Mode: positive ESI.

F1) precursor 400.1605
{"productMz": [273.113, 291.123, 301.107, 301.144, 319.118, 329.102, 329.139, 337.130, 347.113, 347.150, 365.086, 365.124, 365.162, 383.136], "height": [305, 205, 461, 212, 637, 247, 248, 362, 654, 338, 243, 999, 225, 546], "assignment": ["C16H17O4+", "C16H19O5+", "C17H17O5+ (loss of CH9NO4)", "", "C17H19O6+ (loss of CH7NO3)", "C18H17O6+ (loss of H9NO3)", "", "C17H21O7+ (loss of CH5NO2)", "C18H19O7+ (loss of 2 H2O + NH3)", "", "", "C18H21O8+ (loss of H2O + NH3)", "", ""]}
Assignment: Ion formula C18H26NO9+; adduct and structure open. Eluted at 3.5 min.

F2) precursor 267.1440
{"productMz": [89.060, 117.055, 133.086, 135.011, 179.119, 205.170, 231.150, 249.126, 249.160, 250.107], "height": [230, 999, 152, 89, 72, 64, 84, 89, 91, 69], "assignment": ["C4H9O2+", "C5H9O3+", "C6H13O3+", "", "", "", "", "", "", ""]}
Assignment: Ion C11H23O7+, likely [M+H]+ of C11H22O7; structure open. Eluted at 3.5 min.

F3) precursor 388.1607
{"productMz": [87.044, 89.060, 133.086, 177.112, 371.228], "height": [44, 999, 711, 191, 245], "assignment": ["C4H7O2+", "C4H9O2+", "C6H13O3+", "C8H17O4+", ""]}
Assignment: Ion C17H26NO9+, likely [M+NH4]+ of C17H22O9; structure open. Eluted at 3.5 min.

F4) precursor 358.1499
{"productMz": [87.044, 89.060, 103.039, 114.091, 132.102, 133.086, 227.176, 228.160, 245.186, 323.113, 340.260, 341.124, 341.180, 341.244], "height": [288, 625, 999, 873, 165, 482, 288, 840, 595, 275, 174, 165, 206, 352], "assignment": ["C4H7O2+", "C4H9O2+", "C4H7O3+", "", "", "C6H13O3+", "", "C12H22NO3+", "", "C16H19O7+ (loss of H2O + NH3)", "", "C16H21O8+ (loss of NH3)", "", ""]}
Assignment: Ion formula C16H24NO8+; adduct and structure open. Eluted at 3.4 min.

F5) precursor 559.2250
{"productMz": [84.045, 122.060, 144.066, 150.055, 161.092, 168.066, 182.081, 195.077, 210.076, 227.103, 255.098, 269.113, 273.108, 499.204], "height": [377, 202, 999, 452, 124, 144, 744, 95, 304, 300, 333, 169, 127, 199], "assignment": ["C4H6NO+", "C7H8NO+", "C6H10NO3+", "C8H8NO2+", "C6H13N2O3+", "C8H10NO3+", "C9H12NO3+", "C9H11N2O3+", "C10H12NO4+", "C10H15N2O4+", "C11H15N2O5+", "C12H17N2O5+", "C11H17N2O6+", "C21H31N4O10+ (loss of C2H4O2)"]}
Assignment: Ion C23H35N4O12+, likely [M+H]+ of C23H34N4O12; structure open. Eluted at 3.5 min.

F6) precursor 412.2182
{"productMz": [100.076, 102.055, 116.071, 117.055, 146.081, 313.108, 331.118, 349.130, 359.113, 366.213, 377.125, 394.151, 395.134, 412.219], "height": [326, 660, 90, 233, 68, 46, 74, 55, 79, 587, 138, 49, 108, 999], "assignment": ["C5H10NO+", "C4H8NO2+", "C5H10NO2+", "C5H9O3+", "C6H12NO3+", "", "", "", "", "C16H32NO8+ (loss of CH2O2)", "", "", "", "C17H34NO10+ precursor"]}
Assignment: Ion C17H34NO10+, likely [M+H]+ of C17H33NO10; structure open. Eluted at 3.5 min.

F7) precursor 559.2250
{"productMz": [84.045, 122.060, 144.066, 150.055, 161.092, 168.066, 182.081, 210.076, 227.103, 255.098, 269.114, 273.109, 467.178, 499.205], "height": [365, 202, 999, 457, 128, 143, 747, 289, 302, 341, 156, 125, 86, 201], "assignment": ["C4H6NO+", "C7H8NO+", "C6H10NO3+", "C8H8NO2+", "C6H13N2O3+", "C8H10NO3+", "C9H12NO3+", "C10H12NO4+", "C10H15N2O4+", "C11H15N2O5+", "C12H17N2O5+", "C11H17N2O6+", "C20H27N4O9+ (loss of C3H8O3)", "C21H31N4O10+ (loss of C2H4O2)"]}
Assignment: Ion C23H35N4O12+, likely [M+H]+ of C23H34N4O12; structure open. Eluted at 3.4 min.

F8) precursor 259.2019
{"productMz": [79.055, 96.081, 97.065, 100.076, 101.060, 114.091, 125.060, 129.091, 139.076, 146.118, 156.139, 227.176, 242.175, 259.203], "height": [42, 65, 51, 41, 40, 772, 44, 178, 46, 473, 93, 72, 910, 999], "assignment": ["C6H7+", "C6H10N+", "C6H9O+", "C5H10NO+", "C5H9O2+", "C6H12NO+", "C7H9O2+", "C7H13O2+", "C8H11O2+", "C7H16NO2+", "C9H18NO+", "C12H23N2O2+ (loss of CH4O)", "C13H24NO3+ (loss of NH3)", "C13H27N2O3+ precursor"]}
Assignment: Ion C13H27N2O3+, likely [M+H]+ of C13H26N2O3; structure open. Eluted at 3.4 min.

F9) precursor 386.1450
{"productMz": [87.044, 259.097, 287.092, 287.128, 305.103, 305.139, 315.123, 323.114, 333.097, 333.134, 339.884, 351.108, 351.145, 369.120], "height": [352, 318, 387, 344, 622, 363, 344, 476, 588, 597, 342, 999, 562, 554], "assignment": ["C4H7O2+", "C15H15O4+", "C16H15O5+ (loss of CH9NO4)", "", "C16H17O6+ (loss of CH7NO3)", "", "", "C16H19O7+ (loss of CH5NO2)", "C17H17O7+ (loss of 2 H2O + NH3)", "", "", "C17H19O8+ (loss of H2O + NH3)", "", ""]}
Assignment: Ion C17H24NO9+, likely [M+NH4]+ of C17H20O9; structure open. Eluted at 3.4 min.

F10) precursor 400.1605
{"productMz": [255.102, 273.113, 301.108, 301.144, 319.082, 319.118, 329.102, 337.130, 347.113, 347.150, 365.086, 365.125, 365.161, 383.136], "height": [220, 339, 496, 243, 203, 595, 284, 378, 733, 323, 240, 999, 232, 546], "assignment": ["C16H15O3+", "C16H17O4+", "C17H17O5+ (loss of CH9NO4)", "", "C16H15O7+ (loss of C2H11NO2)", "C17H19O6+ (loss of CH7NO3)", "C18H17O6+ (loss of H9NO3)", "C17H21O7+ (loss of CH5NO2)", "C18H19O7+ (loss of 2 H2O + NH3)", "", "", "C18H21O8+ (loss of H2O + NH3)", "", ""]}
Assignment: Ion formula C18H26NO9+; adduct and structure open. Eluted at 3.4 min.

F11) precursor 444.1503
{"productMz": [299.129, 317.103, 327.124, 345.097, 345.134, 363.108, 363.146, 373.129, 381.119, 391.102, 391.140, 409.113, 409.154, 427.124], "height": [295, 381, 406, 466, 530, 773, 472, 525, 488, 692, 703, 999, 599, 408], "assignment": ["C18H19O4+", "C17H17O6+", "", "C18H17O7+ (loss of CH9NO4)", "", "C18H19O8+ (loss of CH7NO3)", "", "", "C18H21O9+ (loss of CH5NO2)", "C19H19O9+ (loss of 2 H2O + NH3)", "", "C19H21O10+ (loss of H2O + NH3)", "", "C19H23O11+ (loss of NH3)"]}
Assignment: Ion C19H26NO11+, likely [M+NH4]+ of C19H22O11; structure open. Eluted at 3.4 min.

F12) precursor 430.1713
{"productMz": [285.113, 289.107, 303.123, 313.107, 331.118, 349.091, 349.129, 359.113, 367.102, 367.140, 377.124, 395.096, 395.134, 413.150], "height": [329, 274, 408, 312, 614, 377, 660, 444, 283, 332, 862, 380, 999, 380], "assignment": ["C17H17O4+", "C16H17O5+", "C17H19O5+", "C18H17O5+", "C18H19O6+ (loss of CH9NO4)", "C17H17O8+ (loss of C2H11NO2)", "C18H21O7+ (loss of CH7NO3)", "C19H19O7+ (loss of H9NO3)", "C17H19O9+ (loss of C2H9NO)", "C18H23O8+ (loss of CH5NO2)", "C19H21O8+ (loss of 2 H2O + NH3)", "", "C19H23O9+ (loss of H2O + NH3)", ""]}
Assignment: Ion C19H28NO10+, likely [M+NH4]+ of C19H24O10; structure open. Eluted at 3.4 min.

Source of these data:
Source given for the study: environmental samples
Mass spectrometer: Q Exactive
Study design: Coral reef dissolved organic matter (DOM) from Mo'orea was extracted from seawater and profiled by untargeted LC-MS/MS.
Setting: coral reef, Mo'orea
Material: seawater DOM (PPL extract)
Method: Q Exactive LC-MS/MS, PPL extract
Title: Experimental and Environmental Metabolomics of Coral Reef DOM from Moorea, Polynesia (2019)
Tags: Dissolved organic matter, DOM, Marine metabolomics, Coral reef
